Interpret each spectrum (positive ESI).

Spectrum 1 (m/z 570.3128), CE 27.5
1. 81.0706 / 18 "C6H9+"
2. 85.0291 / 55 "C4H5O2+"
3. 95.0861 / 26 "C7H11+"
4. 97.0291 / 13 "C5H5O2+"
5. 105.0704 / 23 "C8H9+"
6. 107.0860 / 13 "C8H11+"
7. 109.1017 / 15 "C8H13+"
8. 119.0859 / 48 "C9H11+"
9. 127.0393 / 12 "C6H7O3+"
10. 133.1014 / 30 "C10H13+"
11. 145.0497 / 23 "C6H9O4+"
12. 175.1484 / 100 "C13H19+"
13. 193.1590 / 98 "C13H21O+"
14. 211.1696 / 35 "C13H23O2+"
Ion C25H48NO13+, likely [M+NH4]+ of C25H44O13; structure open. Confidence 0.97.

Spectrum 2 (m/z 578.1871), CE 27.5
1. 116.0710 / 17 "C5H10NO2+"
2. 121.0288 / 100 "C7H5O2+"
3. 139.0391 / 25 "C7H7O3+"
4. 151.0392 / 22 "C8H7O3+"
5. 163.0392 / 33 "C9H7O3+"
6. 177.0551 / 13 "C10H9O3+"
7. 181.0498 / 20 "C9H9O4+"
8. 205.0499 / 27 "C11H9O4+"
9. 247.0604 / 18 "C13H11O5+"
10. 295.0604 / 18 "C17H11O5+"
11. 367.0815 / 18 "C20H15O7+"
12. 397.0923 / 15 "C21H17O8+"
13. 445.1132 / 54 "C22H21O10+"
14. 463.1238 / 49 "C22H23O11+"
The ion is C27H32NO13+. Confidence 0.99.

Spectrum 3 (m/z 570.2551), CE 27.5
1. 91.0549 / 34 "C7H7+"
2. 119.0496 / 37 "C8H7O+"
3. 131.0494 / 16 "C9H7O+"
4. 133.0651 / 16 "C9H9O+"
5. 151.0756 / 100 "C9H11O2+"
6. 161.0600 / 34 "C10H9O2+"
7. 175.0757 / 23 "C11H11O2+"
8. 176.0836 / 17 "C11H12O2+•"
9. 177.0912 / 41 "C11H13O2+"
10. 179.0706 / 15 "C10H11O3+"
11. 187.0757 / 19 "C12H11O2+"
12. 193.0864 / 23 "C11H13O3+"
13. 325.1440 / 22
14. 355.1546 / 27
The ion is C27H40NO12+. Confidence 1.00.

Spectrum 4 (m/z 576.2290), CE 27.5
1. 85.0291 / 5 "C4H5O2+"
2. 88.0399 / 6 "C3H6NO2+"
3. 97.0291 / 3
4. 121.0288 / 4 "C7H5O2+"
5. 137.0598 / 9 "C8H9O2+"
6. 161.0599 / 6 "C10H9O2+"
7. 175.0755 / 6 "C11H11O2+"
8. 177.0910 / 5 "C11H13O2+"
9. 203.0705 / 4
10. 206.1178 / 15 "C12H16NO2+"
11. 221.0812 / 3
12. 252.1232 / 100 "C13H18NO4+"
13. 414.1762 / 34 "C19H28NO9+"
14. 576.2291 / 18 "precursor"
Best ion formula, uncertain: C25H38NO14+. Confidence 0.65.

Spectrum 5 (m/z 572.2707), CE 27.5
1. 81.0707 / 20 "C6H9+"
2. 85.0292 / 38 "C4H5O2+"
3. 85.0655 / 22 "C5H9O+"
4. 87.0084 / 16 "C3H3O3+"
5. 91.0549 / 77 "C7H7+"
6. 93.0705 / 44 "C7H9+"
7. 97.0291 / 17 "C5H5O2+"
8. 105.0187 / 27 "C3H5O4+"
9. 107.0497 / 22 "C7H7O+"
10. 107.0860 / 27 "C8H11+"
11. 119.0496 / 61 "C8H7O+"
12. 127.0393 / 24 "C6H7O3+"
13. 135.1171 / 50 "C10H15+"
14. 137.0600 / 100 "C8H9O2+"
Ion C27H42NO12+, likely [M+NH4]+ of C27H38O12; structure open. Confidence 0.99.

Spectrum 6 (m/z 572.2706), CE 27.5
1. 69.0707 / 11 "C5H9+"
2. 81.0706 / 14 "C6H9+"
3. 85.0292 / 19 "C4H5O2+"
4. 85.0655 / 19 "C5H9O+"
5. 91.0549 / 70 "C7H7+"
6. 93.0705 / 32 "C7H9+"
7. 97.0291 / 11 "C5H5O2+"
8. 105.0188 / 17 "C3H5O4+"
9. 107.0861 / 20 "C8H11+"
10. 119.0496 / 62 "C8H7O+"
11. 123.1172 / 11 "C9H15+"
12. 127.0394 / 17 "C6H7O3+"
13. 135.1171 / 36 "C10H15+"
14. 137.0599 / 100 "C8H9O2+"
Ion C27H42NO12+, likely [M+NH4]+ of C27H38O12; structure open. Confidence 0.99.

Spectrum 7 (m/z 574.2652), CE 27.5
1. 67.0551 / 17 "C5H7+"
2. 72.0816 / 31 "C4H10N+"
3. 79.0550 / 24 "C6H7+"
4. 91.0549 / 15 "C7H7+"
5. 157.0651 / 19 "C11H9O+"
6. 201.0549 / 28 "C12H9O3+"
7. 211.0754 / 18 "C14H11O2+"
8. 227.0703 / 19 "C14H11O3+"
9. 239.0703 / 18 "C15H11O3+"
10. 317.1169 / 17
11. 335.1279 / 17 "C21H19O4+"
12. 406.2014 / 90 "C25H28NO4+"
13. 424.2121 / 100 "C25H30NO5+"
14. 556.2551 / 38 "C30H38NO9+ (H2O lost)"
The ion is C30H40NO10+. Confidence 0.97.

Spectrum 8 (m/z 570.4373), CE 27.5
1. 55.0551 / 19 "C4H7+"
2. 57.0345 / 13 "C3H5O+"
3. 69.0708 / 21 "C5H9+"
4. 81.0343 / 45 "C5H5O+"
5. 81.0706 / 11 "C6H9+"
6. 83.0863 / 22 "C6H11+"
7. 89.0605 / 12
8. 91.0548 / 9 "C7H7+"
9. 95.0498 / 15 "C6H7O+"
10. 97.1017 / 12 "C7H13+"
11. 193.1228 / 17 "C12H17O2+"
12. 267.1594 / 100 "C15H23O4+"
13. 311.2584 / 60 "C19H35O3+"
14. 503.3735 / 39 "C31H51O5+ (CH9NO2 lost)"
Ion C32H60NO7+, likely [M+NH4]+ of C32H56O7; structure open. Confidence 0.99.

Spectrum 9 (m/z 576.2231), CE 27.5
1. 69.9695 / 4
2. 72.0816 / 3
3. 79.0549 / 3
4. 83.0498 / 3
5. 95.0499 / 3
6. 119.0492 / 2
7. 125.0607 / 2
8. 135.0443 / 100 "C8H7O2+"
9. 151.0388 / 2
10. 182.1182 / 2
11. 530.2186 / 12 "C31H32NO7+ (CH2O2 lost)"
12. 558.2150 / 14 "C32H32NO8+ (H2O lost)"
Best ion formula, uncertain: C32H34NO9+. Confidence 0.59.

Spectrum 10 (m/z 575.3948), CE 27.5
1. 67.0552 / 56 "C5H7+"
2. 81.0707 / 96 "C6H9+"
3. 93.0705 / 65 "C7H9+"
4. 95.0862 / 76 "C7H11+"
5. 105.0704 / 63 "C8H9+"
6. 107.0861 / 69 "C8H11+"
7. 109.1016 / 50 "C8H13+"
8. 119.0860 / 39 "C9H11+"
9. 131.0858 / 38 "C10H11+"
10. 133.1015 / 39 "C10H13+"
11. 145.1015 / 48 "C11H13+"
12. 159.1170 / 41 "C12H15+"
13. 557.3852 / 71 "C34H53O6+ (H2O lost)"
14. 575.3978 / 100 "precursor"
The ion is C34H55O7+. Confidence 0.98.

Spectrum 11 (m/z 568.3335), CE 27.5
1. 81.0707 / 100 "C6H9+"
2. 93.0705 / 40 "C7H9+"
3. 105.0704 / 47 "C8H9+"
4. 107.0861 / 51 "C8H11+"
5. 109.1016 / 41 "C8H13+"
6. 115.0395 / 46 "C5H7O3+"
7. 119.0860 / 84 "C9H11+"
8. 133.0497 / 51 "C5H9O4+"
9. 135.1171 / 86 "C10H15+"
10. 143.1069 / 40 "C8H15O2+"
11. 175.0755 / 44 "C11H11O2+"
12. 203.1798 / 81 "C15H23+"
13. 205.0863 / 39 "C12H13O3+"
14. 221.1903 / 92 "C15H25O+"
Ion C26H50NO12+, likely [M+NH4]+ of C26H46O12; structure open. Confidence 0.95.

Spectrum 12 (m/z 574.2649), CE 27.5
1. 67.0551 / 20 "C5H7+"
2. 79.0550 / 25 "C6H7+"
3. 91.0549 / 31 "C7H7+"
4. 105.0704 / 40 "C8H9+"
5. 117.0703 / 27 "C9H9+"
6. 131.0858 / 24 "C10H11+"
7. 145.1013 / 63 "C11H13+"
8. 146.1093 / 20 "C11H14+•"
9. 173.0236 / 41
10. 246.1857 / 24 "C16H24NO+"
11. 253.0863 / 22 "C16H13O3+"
12. 380.2223 / 20 "C24H30NO3+"
13. 406.2015 / 69 "C25H28NO4+"
14. 424.2122 / 100 "C25H30NO5+"
The ion is C30H40NO10+. Confidence 0.98.

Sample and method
Study organism: Zanthoxylum armatum
Acquired on: Q Exactive
Project: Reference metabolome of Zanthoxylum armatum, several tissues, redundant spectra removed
